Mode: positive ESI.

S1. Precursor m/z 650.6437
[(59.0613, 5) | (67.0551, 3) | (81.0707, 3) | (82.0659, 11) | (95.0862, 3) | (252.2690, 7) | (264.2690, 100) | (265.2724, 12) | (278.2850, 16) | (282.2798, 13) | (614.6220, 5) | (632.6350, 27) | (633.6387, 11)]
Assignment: ceramide; Cer 18:1;O2/24:0; C42H83NO3; [M+H]+. Eluted at 15.0 min.
Assigned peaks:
- 82.0659: C5H8N+
- 252.2690: C17H34N+
- 264.2690: C18H34N+
- 278.2850: C19H36N+
- 282.2798: C18H36NO+
- 632.6350: C42H82NO2+ (loss of H2O)

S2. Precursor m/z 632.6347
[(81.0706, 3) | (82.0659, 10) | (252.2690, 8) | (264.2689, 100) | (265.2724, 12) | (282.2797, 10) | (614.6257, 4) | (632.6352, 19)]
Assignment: Ion formula C42H82NO2+; adduct and structure open. Class: Sphingolipids. Confidence 1.00. Eluted at 15.0 min.
Assigned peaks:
- 82.0659: C5H8N+
- 252.2690: C17H34N+
- 264.2689: C18H34N+
- 282.2797: C18H36NO+
- 632.6352: C42H82NO2+ (precursor)

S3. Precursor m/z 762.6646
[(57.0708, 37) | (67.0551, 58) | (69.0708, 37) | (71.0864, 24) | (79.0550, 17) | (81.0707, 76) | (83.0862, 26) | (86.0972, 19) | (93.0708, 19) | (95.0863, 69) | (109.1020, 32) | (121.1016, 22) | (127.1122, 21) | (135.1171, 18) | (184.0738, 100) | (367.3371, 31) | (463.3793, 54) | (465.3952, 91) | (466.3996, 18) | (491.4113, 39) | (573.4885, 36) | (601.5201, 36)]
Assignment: The ion is best explained as C47H88NO6+. Eluted at 15.1 min.
Assigned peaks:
- 57.0708: C4H9+
- 67.0551: C5H7+
- 69.0708: C5H9+
- 71.0864: C5H11+
- 79.0550: C6H7+
- 81.0707: C6H9+
- 83.0862: C6H11+
- 86.0972: C5H12N+
- 93.0708: C7H9+
- 95.0863: C7H11+
- 109.1020: C8H13+
- 121.1016: C9H13+
- 127.1122: C8H15O+
- 135.1171: C10H15+
- 184.0738: C9H12O4+•
- 367.3371: C27H43+
- 463.3793: C29H51O4+
- 465.3952: C29H53O4+
- 491.4113: C31H55O4+
- 573.4885: C37H65O4+ (loss of C10H23NO2)
- 601.5201: C39H69O4+ (loss of C8H19NO2)

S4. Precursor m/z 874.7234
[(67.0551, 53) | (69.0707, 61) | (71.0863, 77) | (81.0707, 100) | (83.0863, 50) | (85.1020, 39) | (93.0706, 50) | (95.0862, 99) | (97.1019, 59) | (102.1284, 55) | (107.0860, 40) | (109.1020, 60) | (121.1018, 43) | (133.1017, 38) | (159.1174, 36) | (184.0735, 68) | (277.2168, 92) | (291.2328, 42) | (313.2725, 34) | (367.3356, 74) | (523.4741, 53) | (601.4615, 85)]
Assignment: Level 3: PC 42:0 | C50H100NO8P | [M+H]+. Eluted at 15.1 min.
Assigned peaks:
- 67.0551: C5H7+
- 69.0707: C5H9+
- 71.0863: C5H11+
- 81.0707: C6H9+
- 83.0863: C6H11+
- 85.1020: C6H13+
- 93.0706: C7H9+
- 95.0862: C7H11+
- 97.1019: C7H13+
- 102.1284: C6H16N+
- 107.0860: C8H11+
- 109.1020: C8H13+
- 121.1018: C9H13+
- 133.1017: C10H13+
- 159.1174: C12H15+
- 184.0735: C5H15NO4P+
- 277.2168: C18H29O2+
- 291.2328: C19H31O2+
- 367.3356: C27H43+
- 523.4741: C33H63O4+
- 601.4615: C34H66O6P+

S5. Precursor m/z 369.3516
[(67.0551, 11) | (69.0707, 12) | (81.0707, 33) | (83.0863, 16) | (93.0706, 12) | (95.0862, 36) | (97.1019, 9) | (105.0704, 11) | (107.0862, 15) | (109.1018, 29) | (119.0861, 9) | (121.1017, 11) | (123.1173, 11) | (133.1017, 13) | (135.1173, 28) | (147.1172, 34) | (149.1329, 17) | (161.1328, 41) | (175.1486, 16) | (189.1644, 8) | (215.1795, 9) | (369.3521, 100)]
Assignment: Ion formula C27H45+; adduct and structure open. Confidence 1.00. Eluted at 15.1 min.
Assigned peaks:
- 67.0551: C5H7+
- 69.0707: C5H9+
- 81.0707: C6H9+
- 83.0863: C6H11+
- 93.0706: C7H9+
- 95.0862: C7H11+
- 97.1019: C7H13+
- 105.0704: C8H9+
- 107.0862: C8H11+
- 109.1018: C8H13+
- 119.0861: C9H11+
- 121.1017: C9H13+
- 123.1173: C9H15+
- 133.1017: C10H13+
- 135.1173: C10H15+
- 147.1172: C11H15+
- 149.1329: C11H17+
- 161.1328: C12H17+
- 175.1486: C13H19+ (loss of C14H26)
- 189.1644: C14H21+ (loss of C13H24)
- 215.1795: C16H23+ (loss of C11H22)
- 369.3521: C27H45+ (precursor)

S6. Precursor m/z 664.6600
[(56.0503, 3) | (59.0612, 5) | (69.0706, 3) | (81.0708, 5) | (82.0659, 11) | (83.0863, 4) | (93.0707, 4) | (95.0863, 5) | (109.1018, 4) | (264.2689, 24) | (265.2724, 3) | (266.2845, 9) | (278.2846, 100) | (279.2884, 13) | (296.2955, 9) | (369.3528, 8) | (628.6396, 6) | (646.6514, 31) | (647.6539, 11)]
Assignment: Ion C43H86NO3+, likely [M+H]+ of C43H85NO3; structure open. Class: Sphingolipids. Confidence 1.00. Eluted at 15.2 min.
Assigned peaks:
- 81.0708: C6H9+
- 82.0659: C5H8N+
- 95.0863: C7H11+
- 264.2689: C18H34N+
- 266.2845: C18H36N+
- 278.2846: C19H36N+
- 296.2955: C19H38NO+
- 628.6396: C43H82NO+ (loss of 2 H2O)
- 646.6514: C43H84NO2+ (loss of H2O)

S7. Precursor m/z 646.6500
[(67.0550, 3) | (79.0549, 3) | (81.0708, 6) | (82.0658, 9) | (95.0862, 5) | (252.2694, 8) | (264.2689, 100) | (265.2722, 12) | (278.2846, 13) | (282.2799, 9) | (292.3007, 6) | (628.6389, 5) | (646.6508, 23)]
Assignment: Head-group and chain ions give ceramide: Cer 18:1;O2/25:0, C43H85NO3, [M+H-H2O]+. Double-bond positions are not determined. Eluted at 15.2 min.
Assigned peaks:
- 81.0708: C6H9+
- 82.0658: C5H8N+
- 95.0862: C7H11+
- 252.2694: C17H34N+
- 264.2689: C18H34N+
- 278.2846: C19H36N+
- 282.2799: C18H36NO+
- 292.3007: C20H38N+
- 628.6389: C43H82NO+ (loss of H2O)
- 646.6508: C43H84NO2+ (precursor)

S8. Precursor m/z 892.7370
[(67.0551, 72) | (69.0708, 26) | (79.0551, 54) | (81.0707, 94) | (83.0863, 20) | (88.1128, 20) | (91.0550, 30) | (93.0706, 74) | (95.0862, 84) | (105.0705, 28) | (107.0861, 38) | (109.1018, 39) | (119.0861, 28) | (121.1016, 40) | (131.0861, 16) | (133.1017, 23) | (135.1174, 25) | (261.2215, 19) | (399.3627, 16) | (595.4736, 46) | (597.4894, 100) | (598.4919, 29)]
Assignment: Ion formula C57H98NO6+; adduct and structure open. Confidence 1.00. Eluted at 15.3 min.
Assigned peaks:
- 67.0551: C5H7+
- 69.0708: C5H9+
- 79.0551: C6H7+
- 81.0707: C6H9+
- 83.0863: C6H11+
- 91.0550: C7H7+
- 93.0706: C7H9+
- 95.0862: C7H11+
- 105.0705: C8H9+
- 107.0861: C8H11+
- 109.1018: C8H13+
- 119.0861: C9H11+
- 121.1016: C9H13+
- 131.0861: C10H11+
- 133.1017: C10H13+
- 135.1174: C10H15+
- 261.2215: C18H29O+
- 399.3627: C28H47O+
- 595.4736: C39H63O4+
- 597.4894: C39H65O4+

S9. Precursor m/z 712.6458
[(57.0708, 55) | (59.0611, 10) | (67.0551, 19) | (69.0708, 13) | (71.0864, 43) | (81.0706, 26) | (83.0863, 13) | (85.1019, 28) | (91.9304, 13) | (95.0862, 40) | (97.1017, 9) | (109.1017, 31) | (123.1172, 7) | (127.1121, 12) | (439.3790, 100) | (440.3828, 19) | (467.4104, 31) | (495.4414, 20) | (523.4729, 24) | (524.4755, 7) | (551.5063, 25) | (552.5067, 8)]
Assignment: [M+NH4]+ of TG 40:0, C43H82O6 (rule-based lipid annotation). Eluted at 15.4 min.
Assigned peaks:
- 57.0708: C4H9+
- 67.0551: C5H7+
- 69.0708: C5H9+
- 71.0864: C5H11+
- 81.0706: C6H9+
- 83.0863: C6H11+
- 85.1019: C6H13+
- 95.0862: C7H11+
- 97.1017: C7H13+
- 109.1017: C8H13+
- 123.1172: C9H15+
- 127.1121: C8H15O+
- 439.3790: C27H51O4+
- 467.4104: C29H55O4+
- 495.4414: C31H59O4+
- 523.4729: C33H63O4+ (loss of C10H23NO2)
- 551.5063: C35H67O4+ (loss of C8H19NO2)

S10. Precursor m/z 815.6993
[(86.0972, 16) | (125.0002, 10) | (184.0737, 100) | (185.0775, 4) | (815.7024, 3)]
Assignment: Level 3: SM 42:1;O2 | C47H95N2O6P | [M+H]+. Sum composition; the individual chains are not resolved. Eluted at 15.4 min.
Assigned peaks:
- 86.0972: C5H12N+
- 125.0002: C2H6O4P+
- 184.0737: C5H15NO4P+
- 815.7024: C47H96N2O6P+ (precursor)

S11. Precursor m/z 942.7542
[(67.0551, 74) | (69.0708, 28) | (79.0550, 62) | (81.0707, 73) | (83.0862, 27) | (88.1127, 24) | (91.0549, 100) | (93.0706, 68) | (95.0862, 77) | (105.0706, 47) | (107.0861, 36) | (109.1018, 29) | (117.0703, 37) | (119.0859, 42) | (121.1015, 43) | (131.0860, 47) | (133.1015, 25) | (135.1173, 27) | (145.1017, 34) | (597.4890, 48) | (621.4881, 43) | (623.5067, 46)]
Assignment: Ion formula C61H100NO6+; adduct and structure open. Confidence 1.00. Eluted at 15.5 min.
Assigned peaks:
- 67.0551: C5H7+
- 69.0708: C5H9+
- 79.0550: C6H7+
- 81.0707: C6H9+
- 83.0862: C6H11+
- 91.0549: C7H7+
- 93.0706: C7H9+
- 95.0862: C7H11+
- 105.0706: C8H9+
- 107.0861: C8H11+
- 109.1018: C8H13+
- 117.0703: C9H9+
- 119.0859: C9H11+
- 121.1015: C9H13+
- 131.0860: C10H11+
- 133.1015: C10H13+
- 135.1173: C10H15+
- 145.1017: C11H13+
- 597.4890: C39H65O4+
- 621.4881: C41H65O4+
- 623.5067: C41H67O4+

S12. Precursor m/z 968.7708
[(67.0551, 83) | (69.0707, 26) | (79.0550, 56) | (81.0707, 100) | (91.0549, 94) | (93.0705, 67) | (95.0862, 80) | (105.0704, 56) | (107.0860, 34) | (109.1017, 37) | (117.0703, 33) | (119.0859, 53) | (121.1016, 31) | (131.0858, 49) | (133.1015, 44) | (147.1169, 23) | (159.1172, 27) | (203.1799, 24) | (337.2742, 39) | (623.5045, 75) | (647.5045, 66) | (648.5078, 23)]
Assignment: Ion formula C63H102NO6+; adduct and structure open. Confidence 1.00. Eluted at 15.5 min.
Assigned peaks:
- 67.0551: C5H7+
- 69.0707: C5H9+
- 79.0550: C6H7+
- 81.0707: C6H9+
- 91.0549: C7H7+
- 93.0705: C7H9+
- 95.0862: C7H11+
- 105.0704: C8H9+
- 107.0860: C8H11+
- 109.1017: C8H13+
- 117.0703: C9H9+
- 119.0859: C9H11+
- 121.1016: C9H13+
- 131.0858: C10H11+
- 133.1015: C10H13+
- 147.1169: C11H15+
- 159.1172: C12H15+
- 203.1799: C15H23+
- 337.2742: C21H37O3+
- 623.5045: C41H67O4+
- 647.5045: C43H67O4+

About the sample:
MS platform: Q-Exactive
Preparation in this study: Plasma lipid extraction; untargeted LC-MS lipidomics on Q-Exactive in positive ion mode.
Run type: pooled QC
Title: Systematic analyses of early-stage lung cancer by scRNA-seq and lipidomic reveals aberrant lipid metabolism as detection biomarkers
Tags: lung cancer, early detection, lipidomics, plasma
